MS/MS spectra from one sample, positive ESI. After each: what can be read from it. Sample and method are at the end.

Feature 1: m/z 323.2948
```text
(81.0696 0.14) C6H9+
(83.0860 0.09) C6H11+
(87.0433 0.12) C4H7O2+
(95.0846 0.18) C7H11+
(109.1015 0.10) C8H13+
(119.0848 0.07) C9H11+
(121.1010 0.13) C9H13+
(135.1175 0.13) C10H15+
(149.1316 0.09) C11H17+
(165.1624 0.06)
(287.2724 0.21) C21H35+ (2 H2O lost)
(288.2740 0.07)
(305.2828 0.16) C21H37O+ (H2O lost)
(323.2932 1.00) precursor
```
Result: The ion is C21H39O2+. Retention time: 6.6 min.

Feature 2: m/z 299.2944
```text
(81.0699 0.70) C6H9+
(83.0851 0.44) C6H11+
(95.0854 1.00) C7H11+
(96.0887 0.09)
(97.1007 0.54) C7H13+
(99.1177 0.08) C7H15+
(109.1014 0.69) C8H13+
(110.1034 0.10)
(111.1156 0.25)
(123.1161 0.31) C9H15+
(125.1326 0.09) C9H17+
(137.1323 0.18) C10H17+
(264.2757 0.12)
(281.2861 0.20)
```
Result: The ion is C19H39O2+. Retention time: 6.9 min.

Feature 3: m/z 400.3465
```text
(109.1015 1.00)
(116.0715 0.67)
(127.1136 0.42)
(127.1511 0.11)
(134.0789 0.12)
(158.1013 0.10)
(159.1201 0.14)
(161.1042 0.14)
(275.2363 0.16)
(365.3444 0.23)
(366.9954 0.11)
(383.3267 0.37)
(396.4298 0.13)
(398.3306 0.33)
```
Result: Unassigned. Retention time: 7.8 min.

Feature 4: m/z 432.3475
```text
(96.0862 0.07)
(98.9842 0.15)
(116.9944 0.11)
(119.0912 0.07)
(120.0804 0.77) C8H10N+
(159.1260 0.07)
(166.0507 0.21)
(166.0859 0.90) C9H12NO2+
(168.0646 0.06) C8H10NO3+
(311.2934 1.00) C20H39O2+
(312.1010 0.06)
(312.3055 0.15)
(430.3848 0.11)
(432.3461 0.11) precursor
```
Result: The ion is C27H46NO3+. Retention time: 8.0 min.

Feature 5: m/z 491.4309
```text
(89.0593 0.94)
(97.1003 0.09) C7H13+
(99.1180 0.08)
(133.0855 1.00)
(151.0993 0.18)
(169.1996 0.10)
(177.1119 0.25)
(221.1388 0.11)
(239.1208 0.09)
(239.1482 0.44) C10H23O6+
(253.2880 0.07) C18H37+
(489.3313 0.11)
(489.3969 0.08)
(491.4312 0.84) precursor
```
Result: C28H59O6+; most likely C28H58O6 as [M+H]+. No structure assigned. Retention time: 8.5 min.
Ranked candidates for C28H58O6 [M+H]+: 2-[2-[2-[2-(2-octadecoxyethoxy)ethoxy]ethoxy]ethoxy]ethanol, CCCCCCCCCCCCCCCCCCOCCOCCOCCOCCOCCO 46% | something else 54%

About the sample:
Source: Homo sapiens
Mass spectrometer: maXis impact HD
Study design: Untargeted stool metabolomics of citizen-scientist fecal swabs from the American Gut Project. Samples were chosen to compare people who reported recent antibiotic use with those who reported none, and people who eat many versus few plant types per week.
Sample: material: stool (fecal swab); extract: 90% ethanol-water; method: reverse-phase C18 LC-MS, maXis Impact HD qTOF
Dataset: American Gut Phase 1 - Metabolomics
Tags: human, stool, fecal, metabolome
Accession: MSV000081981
